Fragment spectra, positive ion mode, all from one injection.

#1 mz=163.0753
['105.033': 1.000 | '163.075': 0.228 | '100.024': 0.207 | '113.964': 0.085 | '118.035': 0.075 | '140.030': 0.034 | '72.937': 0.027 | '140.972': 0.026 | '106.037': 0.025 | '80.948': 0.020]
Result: Composition C10H11O2+; not identified further. Observed at 6.5 min.
Annotated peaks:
  163.075: C10H11O2+ (precursor)
  105.033: C7H5O+ loss of C3H6O
Chance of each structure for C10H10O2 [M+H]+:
  Benzoylacetone, CC(=O)CC(=O)c1ccccc1, p=0.41
  Allyl benzoate, C=CCOC(=O)c1ccccc1, p=0.10
  not listed, p=0.49

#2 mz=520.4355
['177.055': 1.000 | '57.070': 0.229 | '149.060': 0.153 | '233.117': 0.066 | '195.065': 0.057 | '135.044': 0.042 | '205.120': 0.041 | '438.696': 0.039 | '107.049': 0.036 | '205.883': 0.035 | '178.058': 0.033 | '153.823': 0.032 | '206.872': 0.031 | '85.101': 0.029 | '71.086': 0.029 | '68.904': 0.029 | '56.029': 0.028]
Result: Ion C32H58NO4+, likely [M+NH4]+ of C32H54O4; structure open. Observed at 10.1 min.
Annotated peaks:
  233.117: C14H17O3+
  195.065: C10H11O4+
  177.055: C10H9O3+
  149.060: C9H9O2+
  135.044: C8H7O2+
  57.070: C4H9+

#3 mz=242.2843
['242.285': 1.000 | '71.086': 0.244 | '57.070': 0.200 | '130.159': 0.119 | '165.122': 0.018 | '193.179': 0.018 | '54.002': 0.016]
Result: Composition C16H36N+; not identified further. Likely class: Organonitrogen compounds. Observed at 5.3 min.
Annotated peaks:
  242.285: C16H36N+ (precursor)
  130.159: C8H20N+
  71.086: C5H11+
  57.070: C4H9+

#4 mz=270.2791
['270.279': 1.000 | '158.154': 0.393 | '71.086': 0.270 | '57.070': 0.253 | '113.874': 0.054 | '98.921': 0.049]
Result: Ion C17H36NO+, likely [M+H]+ of C17H35NO; structure open. Observed at 7.8 min.
Annotated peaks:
  270.279: C17H36NO+ (precursor)
  158.154: C9H20NO+
  71.086: C5H11+
  57.070: C4H9+
Chance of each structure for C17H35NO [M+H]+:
  N,N-bis(2-ethylhexyl)formamide, CCCCC(CC)CN(C=O)CC(CC)CCCC, p=0.28
  N,N-dioctylformamide, CCCCCCCCN(C=O)CCCCCCCC, p=0.06
  N-octylnonanamide, CCCCCCCCNC(=O)CCCCCCCC, p=0.04
  not listed, p=0.62

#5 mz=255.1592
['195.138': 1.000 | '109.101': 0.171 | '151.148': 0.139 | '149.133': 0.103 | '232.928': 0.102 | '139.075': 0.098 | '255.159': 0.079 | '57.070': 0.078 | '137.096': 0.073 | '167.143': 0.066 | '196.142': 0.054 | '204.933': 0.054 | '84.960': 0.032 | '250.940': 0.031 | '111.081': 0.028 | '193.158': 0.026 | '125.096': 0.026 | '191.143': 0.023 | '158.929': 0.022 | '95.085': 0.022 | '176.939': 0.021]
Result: Ion C14H23O4+, likely [M+H]+ of C14H22O4; structure open. Observed at 4.8 min.
Annotated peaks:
  255.159: C14H23O4+ (precursor)
  195.138: C12H19O2+ loss of C2H4O2
  167.143: C11H19O+ loss of C3H4O3
  151.148: C11H19+
  149.133: C11H17+
  139.075: C8H11O2+
  137.096: C9H13O+
  109.101: C8H13+
  57.070: C4H9+

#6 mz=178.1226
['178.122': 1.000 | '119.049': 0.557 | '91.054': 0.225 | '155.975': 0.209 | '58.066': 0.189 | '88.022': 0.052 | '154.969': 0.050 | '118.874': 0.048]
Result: Composition C11H16NO+; not identified further. Observed at 2.3 min.
Annotated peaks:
  178.122: C11H16NO+ (precursor)
  119.049: C8H7O+ loss of C3H9N
  91.054: C7H7+ loss of C4H9NO
  58.066: C3H8N+
Chance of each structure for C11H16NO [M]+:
  (3-formylphenyl)methyl-trimethylazanium, C[N+](C)(C)Cc1cccc(C=O)c1, p=0.30
  (2-formylphenyl)methyl-trimethylazanium, C[N+](C)(C)Cc1ccccc1C=O, p=0.27
  trimethyl(phenacyl)azanium, C[N+](C)(C)CC(=O)c1ccccc1, p=0.16
  (4-formylphenyl)methyl-trimethylazanium, C[N+](C)(C)Cc1ccc(C=O)cc1, p=0.04
  not listed, p=0.23

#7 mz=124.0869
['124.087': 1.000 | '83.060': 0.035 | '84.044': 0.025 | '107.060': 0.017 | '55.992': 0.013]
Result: Composition C6H10N3+; not identified further. Likely class: Diazines. Observed at 11.1 min.
Annotated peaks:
  124.087: C6H10N3+ (precursor)
  107.060: C6H7N2+ loss of NH3
  83.060: C4H7N2+ loss of C2H3N

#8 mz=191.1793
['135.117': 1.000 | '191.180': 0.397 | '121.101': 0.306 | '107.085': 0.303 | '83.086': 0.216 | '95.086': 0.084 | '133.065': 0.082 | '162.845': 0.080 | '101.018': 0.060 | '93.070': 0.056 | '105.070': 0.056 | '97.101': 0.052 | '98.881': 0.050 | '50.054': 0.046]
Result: Composition C14H23+; not identified further. Observed at 5.5 min.
Annotated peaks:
  191.180: C14H23+ (precursor)
  135.117: C10H15+ loss of C4H8
  121.101: C9H13+ loss of C5H10
  107.085: C8H11+ loss of C6H12
  105.070: C8H9+ loss of C6H14
  97.101: C7H13+ loss of C7H10
  95.086: C7H11+ loss of C7H12
  93.070: C7H9+ loss of C7H14
  83.086: C6H11+

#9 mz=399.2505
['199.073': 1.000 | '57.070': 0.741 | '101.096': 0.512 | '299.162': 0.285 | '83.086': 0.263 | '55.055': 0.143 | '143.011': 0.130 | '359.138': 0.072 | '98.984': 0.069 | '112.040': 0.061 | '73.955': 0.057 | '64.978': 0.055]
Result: [M+H]+ of C18H39O7P: Tri(butoxyethyl)phosphate, CCCCOCCOP(=O)(OCCOCCCC)OCCOCCCC. Likely class: Organic phosphoric acids and derivatives. Observed at 6.5 min.
Annotated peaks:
  299.162: C12H28O6P+ (piece *OP(=O)(OCCOCCCC)OCCOCCCC)
  199.073: C6H16O5P+
  143.011: C2H8O5P+
  101.096: C6H13O+ (piece *CCOCCCC)
  98.984: H4O4P+
  83.086: C6H11+
  57.070: C4H9+ (piece *CCCC)
  55.055: C4H7+
Chance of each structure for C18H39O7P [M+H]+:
  Tri(butoxyethyl)phosphate, CCCCOCCOP(=O)(OCCOCCCC)OCCOCCCC, p=0.96
  not listed, p=0.04

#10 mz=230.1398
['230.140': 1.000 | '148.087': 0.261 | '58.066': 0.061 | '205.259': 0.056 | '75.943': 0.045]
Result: Ion C12H16N5+, likely [M+H]+ of C12H15N5; structure open. Observed at 8.7 min.
Annotated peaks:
  230.140: C12H16N5+ (precursor)
  148.087: C8H10N3+ loss of C4H6N2
  58.066: C3H8N+

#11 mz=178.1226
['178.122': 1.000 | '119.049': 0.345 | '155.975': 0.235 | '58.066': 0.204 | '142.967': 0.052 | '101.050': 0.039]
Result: Ion C11H16NO+, likely [M+H]+ of C11H15NO; structure open. Observed at 1.8 min.
Annotated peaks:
  178.122: C11H16NO+ (precursor)
  119.049: C8H7O+ loss of C3H9N
  58.066: C3H8N+
Chance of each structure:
  3-(dimethylamino)-1-phenylpropan-1-one, CN(C)CCC(=O)c1ccccc1 as [M+H]+, p=0.08
  [(E)-2-(4-hydroxyphenyl)ethenyl]-trimethylazanium, C[N+](C)(C)C=Cc1ccc(O)cc1 as [M]+, p=0.04
  2,3-dimethyl-2-phenyl-1,3-oxazolidine, CN1CCOC1(C)c1ccccc1 as [M+H]+, p=0.03
  not listed, p=0.85

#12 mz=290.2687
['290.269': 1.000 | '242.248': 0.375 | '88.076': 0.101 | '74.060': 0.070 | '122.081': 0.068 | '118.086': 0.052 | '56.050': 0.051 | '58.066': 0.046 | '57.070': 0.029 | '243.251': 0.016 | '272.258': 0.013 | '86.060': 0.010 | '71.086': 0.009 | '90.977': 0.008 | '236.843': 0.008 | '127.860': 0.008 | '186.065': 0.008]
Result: Ion C16H36NO3+, likely [M+H]+ of C16H35NO3; structure open. Observed at 5.0 min.
Annotated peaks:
  290.269: C16H36NO3+ (precursor)
  242.248: C15H32NO+ loss of CH4O2
  122.081: C4H12NO3+
  118.086: C5H12NO2+
  88.076: C4H10NO+
  74.060: C3H8NO+
  58.066: C3H8N+
  57.070: C4H9+
  56.050: C3H6N+
Chance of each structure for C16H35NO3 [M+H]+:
  N,N-bis(2-hydroxyethyl)dodecan-1-amine oxide, CCCCCCCCCCCC[N+]([O-])(CCO)CCO, p=0.49
  not listed, p=0.51

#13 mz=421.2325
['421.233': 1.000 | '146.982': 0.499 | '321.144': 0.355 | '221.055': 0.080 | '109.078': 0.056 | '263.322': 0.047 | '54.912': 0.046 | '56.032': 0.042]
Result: Ion C18H39NaO7P+, likely [M+Na]+ of C18H39O7P; structure open. Likely class: Organic phosphoric acids and derivatives. Observed at 6.5 min.
Annotated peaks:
  421.233: C18H39NaO7P+ (precursor)
  321.144: C12H27NaO6P+
  221.055: C6H15NaO5P+
  146.982: C2H5NaO4P+
Chance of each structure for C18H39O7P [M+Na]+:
  Tri(butoxyethyl)phosphate, CCCCOCCOP(=O)(OCCOCCCC)OCCOCCCC, p=0.17
  not listed, p=0.83

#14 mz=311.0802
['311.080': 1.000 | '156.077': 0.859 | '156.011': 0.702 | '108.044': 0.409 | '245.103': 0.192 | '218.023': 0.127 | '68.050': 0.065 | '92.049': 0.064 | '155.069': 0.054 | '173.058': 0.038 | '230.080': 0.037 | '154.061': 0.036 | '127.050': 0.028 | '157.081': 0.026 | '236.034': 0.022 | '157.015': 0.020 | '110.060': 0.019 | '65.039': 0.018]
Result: Putatively Sulfadimethoxine (C12H14N4O4S, [M+H]+): COc1cc(NS(=O)(=O)c2ccc(N)cc2)nc(OC)n1 Alternative with the same formula: Sulfadoxine (COc1ncnc(NS(=O)(=O)c2ccc(N)cc2)c1OC). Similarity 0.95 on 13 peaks. Observed at 3.6 min.
Annotated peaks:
  311.080: C12H15N4O4S+ (precursor)
  245.103: C12H13N4O2+ loss of H2O2S
  218.023: C6H8N3O4S+ loss of C6H7N
  156.077: C6H10N3O2+
  156.011: C6H6NO2S+
  154.061: C6H8N3O2+
  127.050: C5H7N2O2+
  110.060: C6H8NO+
  108.044: C6H6NO+
  92.049: C6H6N+
  65.039: C5H5+

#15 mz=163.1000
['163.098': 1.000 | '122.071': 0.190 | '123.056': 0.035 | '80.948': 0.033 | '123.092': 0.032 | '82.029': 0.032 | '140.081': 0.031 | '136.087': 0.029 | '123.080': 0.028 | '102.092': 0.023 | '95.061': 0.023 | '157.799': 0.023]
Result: Composition C8H11N4+; not identified further. Observed at 11.7 min.
Annotated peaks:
  163.098: C8H11N4+ (precursor)
  136.087: C7H10N3+ loss of HCN
  123.092: C7H11N2+ loss of CN2
  123.080: C6H9N3+•
  122.071: C6H8N3+ loss of C2H3N
  95.061: C5H7N2+ loss of C3H4N2

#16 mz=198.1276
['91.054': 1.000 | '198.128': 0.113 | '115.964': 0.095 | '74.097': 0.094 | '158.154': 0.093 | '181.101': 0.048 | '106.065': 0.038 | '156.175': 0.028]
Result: Composition C14H16N+; not identified further. Likely class: Benzene and substituted derivatives. Observed at 11.7 min.
Annotated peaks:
  198.128: C14H16N+ (precursor)
  181.101: C14H13+ loss of NH3
  91.054: C7H7+

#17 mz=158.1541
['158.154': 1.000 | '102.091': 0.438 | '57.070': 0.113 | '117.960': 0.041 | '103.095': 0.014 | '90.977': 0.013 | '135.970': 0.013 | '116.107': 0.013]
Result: Ion C9H20NO+, likely [M+H]+ of C9H19NO; structure open. Observed at 4.6 min.
Annotated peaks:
  158.154: C9H20NO+ (precursor)
  102.091: C5H12NO+ loss of C4H8
  57.070: C4H9+

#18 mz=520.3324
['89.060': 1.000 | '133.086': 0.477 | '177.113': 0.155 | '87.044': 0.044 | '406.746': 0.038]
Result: [M+NH4]+ of C22H46O12: undecaethylene glycol, OCCOCCOCCOCCOCCOCCOCCOCCOCCOCCOCCO. Observed at 2.9 min.
Annotated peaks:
  177.113: C8H17O4+ (piece *CCOCCOCCOCCO)
  133.086: C6H13O3+ (piece *CCOCCOCCO)
  89.060: C4H9O2+ (piece *CCOCCO)
  87.044: C4H7O2+
Chance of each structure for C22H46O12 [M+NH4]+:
  undecaethylene glycol, OCCOCCOCCOCCOCCOCCOCCOCCOCCOCCOCCO, p=0.96
  not listed, p=0.04

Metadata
Acquired on: Q Exactive
Sample: run type: blank
Dataset: Fecal characterization test dataset
Tags: feces
